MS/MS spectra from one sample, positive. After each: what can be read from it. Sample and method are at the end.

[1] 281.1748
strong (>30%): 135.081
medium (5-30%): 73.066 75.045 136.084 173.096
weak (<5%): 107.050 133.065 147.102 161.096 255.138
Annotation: Composition C16H25O4+; not identified further. Estimated probability 1.00. Elutes at 10.3 min.
Annotated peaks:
- 73.066 C4H9O+
- 75.045 C3H7O2+
- 135.081 C9H11O+

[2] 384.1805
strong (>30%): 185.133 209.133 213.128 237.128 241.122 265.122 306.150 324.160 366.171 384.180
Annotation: Composition C22H26NO5+; not identified further. Estimated probability 1.00. Elutes at 10.3 min.
Annotated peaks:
- 185.133 C14H17+
- 209.133 C16H17+
- 213.128 C15H17O+
- 237.128 C17H17O+
- 241.122 C16H17O2+
- 265.122 C18H17O2+
- 306.150 C20H20NO2+
- 324.160 C20H22NO3+
- 366.171 C22H24NO4+
- 384.180 C22H26NO5+ precursor

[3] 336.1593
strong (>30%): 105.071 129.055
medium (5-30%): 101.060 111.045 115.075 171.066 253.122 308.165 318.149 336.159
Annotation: Composition C21H22NO3+; not identified further. Estimated probability 0.98. Elutes at 10.6 min.
Annotated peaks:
- 101.060 C5H9O2+
- 105.071 C8H9+
- 111.045 C6H7O2+
- 115.075 C6H11O2+
- 129.055 C6H9O3+
- 253.122 C17H17O2+
- 308.165 C20H22NO2+
- 318.149 C21H20NO2+
- 336.159 C21H22NO3+ precursor

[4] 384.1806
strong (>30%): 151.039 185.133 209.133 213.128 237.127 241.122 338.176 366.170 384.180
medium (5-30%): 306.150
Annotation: Composition C22H26NO5+; not identified further. Estimated probability 1.00. Elutes at 10.6 min.
Annotated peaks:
- 151.039 C8H7O3+
- 185.133 C14H17+
- 209.133 C16H17+
- 213.128 C15H17O+
- 237.127 C17H17O+
- 241.122 C16H17O2+
- 306.150 C20H20NO2+
- 338.176 C21H24NO3+
- 366.170 C22H24NO4+
- 384.180 C22H26NO5+ precursor

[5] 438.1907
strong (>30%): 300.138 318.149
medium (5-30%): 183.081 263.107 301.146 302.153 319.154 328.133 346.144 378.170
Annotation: C25H28NO6+; most likely C25H27NO6 as [M+H]+. No structure assigned. Estimated probability 0.92. Elutes at 10.4 min.
Annotated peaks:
- 183.081 C13H11O+
- 263.107 C18H15O2+
- 300.138 C21H18NO+
- 301.146 C18H21O4+
- 302.153 C18H22O4+•
- 318.149 C21H20NO2+
- 328.133 C22H18NO2+
- 346.144 C22H20NO3+
- 378.170 C23H24NO4+

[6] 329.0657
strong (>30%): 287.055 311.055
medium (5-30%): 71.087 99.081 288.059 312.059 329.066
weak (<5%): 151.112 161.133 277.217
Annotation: C17H13O7+; most likely C17H12O7 as [M+H]+. No structure assigned. Estimated probability 0.94. Elutes at 10.3 min.
Annotated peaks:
- 287.055 C15H11O6+
- 311.055 C17H11O6+
- 329.066 C17H13O7+ precursor

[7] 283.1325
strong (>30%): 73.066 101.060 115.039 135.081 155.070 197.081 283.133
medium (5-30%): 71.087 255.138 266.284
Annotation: Composition C18H19O3+; not identified further. Estimated probability 0.99. Elutes at 10.5 min.
Annotated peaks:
- 71.087 C5H11+
- 73.066 C4H9O+
- 101.060 C5H9O2+
- 115.039 C5H7O3+
- 135.081 C9H11O+
- 155.070 C8H11O3+
- 255.138 C17H19O2+
- 283.133 C18H19O3+ precursor

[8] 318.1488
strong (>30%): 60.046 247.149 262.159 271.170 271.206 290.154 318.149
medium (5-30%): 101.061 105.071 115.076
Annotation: Composition C21H20NO2+; not identified further. Another ion of the same compound would help confirm this. Estimated probability 0.94. Elutes at 10.6 min.
Annotated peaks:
- 60.046 C2H6NO+
- 101.061 C5H9O2+
- 105.071 C8H9+
- 115.076 C6H11O2+
- 247.149 C19H19+
- 262.159 C19H20N+
- 290.154 C20H20NO+
- 318.149 C21H20NO2+ precursor

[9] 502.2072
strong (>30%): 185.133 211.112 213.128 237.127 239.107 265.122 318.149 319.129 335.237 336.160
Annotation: C26H32NO9+; most likely C26H31NO9 as [M+H]+. No structure assigned. Estimated probability 0.94. Elutes at 10.6 min.
Annotated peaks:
- 185.133 C14H17+
- 211.112 C15H15O+
- 213.128 C15H17O+
- 237.127 C17H17O+
- 239.107 C16H15O2+
- 265.122 C18H17O2+
- 318.149 C21H20NO2+
- 319.129 C13H21NO8+•
- 336.160 C21H22NO3+

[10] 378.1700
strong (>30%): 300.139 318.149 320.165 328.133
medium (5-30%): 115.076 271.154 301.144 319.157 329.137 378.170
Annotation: Best ion formula, uncertain: C23H24NO4+. Estimated probability 0.82. Elutes at 10.3 min.
Annotated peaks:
- 115.076 C6H11O2+
- 300.139 C21H18NO+
- 318.149 C21H20NO2+
- 319.157 C21H21NO2+•
- 320.165 C21H22NO2+
- 328.133 C22H18NO2+
- 378.170 C23H24NO4+ precursor

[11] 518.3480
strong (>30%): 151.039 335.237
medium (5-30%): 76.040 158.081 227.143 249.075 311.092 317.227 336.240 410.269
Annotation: Composition C30H48NO6+; not identified further. Another ion of the same compound would help confirm this. Estimated probability 0.92. Elutes at 10.2 min.
Annotated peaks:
- 76.040 C2H6NO2+
- 151.039 C8H7O3+
- 158.081 C7H12NO3+
- 227.143 C16H19O+
- 410.269 C23H38O6+•

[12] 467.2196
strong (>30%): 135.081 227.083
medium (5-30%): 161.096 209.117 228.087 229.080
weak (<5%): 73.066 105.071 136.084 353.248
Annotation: C25H36ClO6+; most likely C25H35ClO6 as [M+H]+. No structure assigned. Class: Benzene and substituted derivatives. Estimated probability 0.96. Elutes at 10.3 min.
Annotated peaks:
- 135.081 C9H11O+
- 161.096 C11H13O+
- 209.117 C12H17O3+
- 227.083 C12H16ClO2+
- 353.248 C24H33O2+
Chance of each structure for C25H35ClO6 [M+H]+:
- CC(C)(c1ccc(OCC(O)CCl)cc1)c1ccc(OCC(O)COCCCCO)cc1: 16%
- CCOCCOCC(O)COc1ccc(C(C)(C)c2ccc(OCC(O)CCl)cc2)cc1 (in silico): 3%
- COCC(C)OCC(O)COc1ccc(C(C)(C)c2ccc(OCC(O)CCl)cc2)cc1 (in silico): 3%
- something else: 78%

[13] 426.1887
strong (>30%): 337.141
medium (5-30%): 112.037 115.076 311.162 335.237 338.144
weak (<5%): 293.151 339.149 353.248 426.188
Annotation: C22H29NNaO6+; most likely C22H29NO6 as [M+Na]+. No structure assigned. Estimated probability 0.95. Elutes at 10.5 min.
Annotated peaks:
- 112.037 C3H7NNaO2+
- 115.076 C6H11O2+
- 311.162 C18H24NaO3+
- 337.141 C19H22NaO4+
- 426.188 C22H29NNaO6+ precursor

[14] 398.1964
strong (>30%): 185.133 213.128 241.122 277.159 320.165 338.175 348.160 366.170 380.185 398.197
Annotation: Composition C23H28NO5+; not identified further. Estimated probability 0.99. Elutes at 10.5 min.
Annotated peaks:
- 185.133 C14H17+
- 213.128 C15H17O+
- 241.122 C16H17O2+
- 277.159 C20H21O+
- 320.165 C21H22NO2+
- 338.175 C21H24NO3+
- 348.160 C22H22NO3+
- 366.170 C22H24NO4+
- 380.185 C23H26NO4+
- 398.197 C23H28NO5+ precursor

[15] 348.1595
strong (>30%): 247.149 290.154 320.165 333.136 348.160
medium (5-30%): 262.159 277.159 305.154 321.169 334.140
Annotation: Best ion formula, uncertain: C22H22NO3+. Estimated probability 0.65. Elutes at 10.5 min.
Annotated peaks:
- 247.149 C19H19+
- 262.159 C19H20N+
- 277.159 C20H21O+
- 290.154 C20H20NO+
- 305.154 C21H21O2+
- 320.165 C21H22NO2+
- 333.136 C21H19NO3+•
- 348.160 C22H22NO3+ precursor

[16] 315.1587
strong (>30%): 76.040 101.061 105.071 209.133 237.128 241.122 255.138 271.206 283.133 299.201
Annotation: Composition C19H23O4+; not identified further. Estimated probability 0.97. Elutes at 10.5 min.
Annotated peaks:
- 101.061 C5H9O2+
- 105.071 C8H9+
- 209.133 C16H17+
- 237.128 C17H17O+
- 283.133 C18H19O3+

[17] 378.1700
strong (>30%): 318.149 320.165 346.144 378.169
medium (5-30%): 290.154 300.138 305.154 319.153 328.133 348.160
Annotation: Best ion formula, uncertain: C23H24NO4+. Estimated probability 0.65. Elutes at 10.6 min.
Annotated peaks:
- 290.154 C20H20NO+
- 300.138 C21H18NO+
- 305.154 C21H21O2+
- 318.149 C21H20NO2+
- 320.165 C21H22NO2+
- 328.133 C22H18NO2+
- 346.144 C22H20NO3+
- 348.160 C22H22NO3+
- 378.169 C23H24NO4+ precursor

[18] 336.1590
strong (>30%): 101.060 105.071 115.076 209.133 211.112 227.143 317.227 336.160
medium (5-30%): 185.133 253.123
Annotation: Composition C21H22NO3+; not identified further. Estimated probability 0.98. Elutes at 10.4 min.
Annotated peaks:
- 101.060 C5H9O2+
- 105.071 C8H9+
- 115.076 C6H11O2+
- 185.133 C14H17+
- 209.133 C16H17+
- 211.112 C15H15O+
- 227.143 C16H19O+
- 253.123 C17H17O2+
- 336.160 C21H22NO3+ precursor

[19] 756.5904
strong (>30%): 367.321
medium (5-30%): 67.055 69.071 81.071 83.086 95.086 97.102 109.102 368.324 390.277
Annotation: C43H83NO7P+; most likely C43H82NO7P as [M+H]+. No structure assigned. Class: Glycerophospholipids. Estimated probability 0.98. Elutes at 10.7 min.
Annotated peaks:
- 67.055 C5H7+
- 69.071 C5H9+
- 81.071 C6H9+
- 83.086 C6H11+
- 95.086 C7H11+
- 97.102 C7H13+
- 109.102 C8H13+
- 367.321 C23H43O3+
- 390.277 C20H41NO4P+

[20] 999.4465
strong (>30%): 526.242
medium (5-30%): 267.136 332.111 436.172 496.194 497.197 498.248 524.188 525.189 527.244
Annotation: No annotation. Elutes at 10.6 min.

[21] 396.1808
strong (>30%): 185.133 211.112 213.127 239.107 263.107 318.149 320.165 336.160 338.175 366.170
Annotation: Composition C23H26NO5+; not identified further. Estimated probability 0.97. Elutes at 10.6 min.
Annotated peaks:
- 185.133 C14H17+
- 211.112 C15H15O+
- 213.127 C15H17O+
- 239.107 C16H15O2+
- 263.107 C18H15O2+
- 318.149 C21H20NO2+
- 320.165 C21H22NO2+
- 336.160 C21H22NO3+
- 338.175 C21H24NO3+
- 366.170 C22H24NO4+

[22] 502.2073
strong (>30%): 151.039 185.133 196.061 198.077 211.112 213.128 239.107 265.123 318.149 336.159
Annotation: C26H32NO9+; most likely C26H31NO9 as [M+H]+. No structure assigned. Estimated probability 0.95. Elutes at 10.3 min.
Annotated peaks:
- 151.039 C8H7O3+
- 185.133 C14H17+
- 196.061 C9H10NO4+
- 198.077 C9H12NO4+
- 211.112 C15H15O+
- 213.128 C15H17O+
- 239.107 C16H15O2+
- 265.123 C18H17O2+
- 318.149 C21H20NO2+
- 336.159 C21H22NO3+

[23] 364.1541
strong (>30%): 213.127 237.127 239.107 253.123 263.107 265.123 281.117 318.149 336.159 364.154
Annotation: Composition C22H22NO4+; not identified further. Estimated probability 0.98. Elutes at 10.4 min.
Annotated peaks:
- 213.127 C15H17O+
- 237.127 C17H17O+
- 239.107 C16H15O2+
- 253.123 C17H17O2+
- 263.107 C18H15O2+
- 265.123 C18H17O2+
- 281.117 C18H17O3+
- 318.149 C21H20NO2+
- 336.159 C21H22NO3+
- 364.154 C22H22NO4+ precursor

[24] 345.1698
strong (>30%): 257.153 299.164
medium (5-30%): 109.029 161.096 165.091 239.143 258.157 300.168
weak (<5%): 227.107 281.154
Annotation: Composition C20H25O5+; not identified further. Estimated probability 1.00. Elutes at 10.3 min.
Annotated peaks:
- 109.029 C6H5O2+
- 161.096 C11H13O+
- 165.091 C10H13O2+
- 227.107 C15H15O2+
- 239.143 C17H19O+
- 257.153 C17H21O2+
- 281.154 C19H21O2+
- 299.164 C19H23O3+

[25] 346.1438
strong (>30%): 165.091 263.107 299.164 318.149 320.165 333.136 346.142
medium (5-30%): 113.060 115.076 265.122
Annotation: Composition C22H20NO3+; not identified further. Another ion of the same compound would help confirm this. Estimated probability 0.94. Elutes at 10.6 min.
Annotated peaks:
- 113.060 C6H9O2+
- 115.076 C6H11O2+
- 165.091 C10H13O2+
- 263.107 C18H15O2+
- 265.122 C18H17O2+
- 318.149 C21H20NO2+
- 333.136 C21H19NO3+•
- 346.142 C22H20NO3+ precursor

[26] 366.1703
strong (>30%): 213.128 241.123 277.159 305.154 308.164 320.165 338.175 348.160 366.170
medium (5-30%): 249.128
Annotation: Composition C22H24NO4+; not identified further. Estimated probability 0.99. Elutes at 10.5 min.
Annotated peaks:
- 213.128 C15H17O+
- 241.123 C16H17O2+
- 249.128 C18H17O+
- 277.159 C20H21O+
- 305.154 C21H21O2+
- 308.164 C20H22NO2+
- 320.165 C21H22NO2+
- 338.175 C21H24NO3+
- 348.160 C22H22NO3+
- 366.170 C22H24NO4+ precursor

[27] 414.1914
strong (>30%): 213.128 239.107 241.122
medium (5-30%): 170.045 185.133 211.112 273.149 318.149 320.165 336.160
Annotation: C23H28NO6+; most likely C23H27NO6 as [M+H]+. No structure assigned. Estimated probability 0.95. Elutes at 10.7 min.
Annotated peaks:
- 170.045 C7H8NO4+
- 185.133 C14H17+
- 211.112 C15H15O+
- 213.128 C15H17O+
- 239.107 C16H15O2+
- 241.122 C16H17O2+
- 273.149 C17H21O3+
- 318.149 C21H20NO2+
- 320.165 C21H22NO2+
- 336.160 C21H22NO3+

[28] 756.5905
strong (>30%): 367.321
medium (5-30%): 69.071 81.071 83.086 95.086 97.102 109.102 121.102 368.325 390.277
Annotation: C43H83NO7P+; most likely C43H82NO7P as [M+H]+. No structure assigned. Class: Glycerophospholipids. Estimated probability 0.98. Elutes at 10.3 min.
Annotated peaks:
- 69.071 C5H9+
- 81.071 C6H9+
- 83.086 C6H11+
- 95.086 C7H11+
- 97.102 C7H13+
- 109.102 C8H13+
- 121.102 C9H13+
- 367.321 C23H43O3+
- 390.277 C20H41NO4P+

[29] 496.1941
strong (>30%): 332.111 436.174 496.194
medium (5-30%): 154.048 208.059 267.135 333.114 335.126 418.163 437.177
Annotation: C25H31NNaO8+; most likely C25H31NO8 as [M+Na]+. No structure assigned. Estimated probability 0.96. Elutes at 10.3 min.
Annotated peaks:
- 154.048 C5H9NNaO3+
- 208.059 C8H11NNaO4+
- 267.135 C16H20NaO2+
- 332.111 C15H19NNaO6+
- 335.126 C19H20NaO4+
- 418.163 C23H25NNaO5+
- 436.174 C23H27NNaO6+
- 496.194 C25H31NNaO8+ precursor

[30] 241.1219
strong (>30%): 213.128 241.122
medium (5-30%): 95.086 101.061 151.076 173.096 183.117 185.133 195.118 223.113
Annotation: Composition C16H17O2+; not identified further. Estimated probability 0.99. Elutes at 10.3 min.
Annotated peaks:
- 95.086 C7H11+
- 101.061 C5H9O2+
- 151.076 C9H11O2+
- 173.096 C12H13O+
- 183.117 C14H15+
- 185.133 C14H17+
- 195.118 C15H15+
- 213.128 C15H17O+
- 223.113 C16H15O+
- 241.122 C16H17O2+ precursor

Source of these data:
Organism: Fusarium fujikuroi
Instrument: Q Exactive
Study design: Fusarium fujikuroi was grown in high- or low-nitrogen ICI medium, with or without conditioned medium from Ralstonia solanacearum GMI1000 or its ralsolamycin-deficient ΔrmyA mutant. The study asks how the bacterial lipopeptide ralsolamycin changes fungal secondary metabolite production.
Sample: medium: low-nitrogen ICI medium (6 mM NH4NO3); treatment: conditioned medium of R. solanacearum ΔrmyA mutant (no ralsolamycin); material: culture extract
Data set: Fusarium
Keywords: Co-Culture 10% ICI 100% ICI
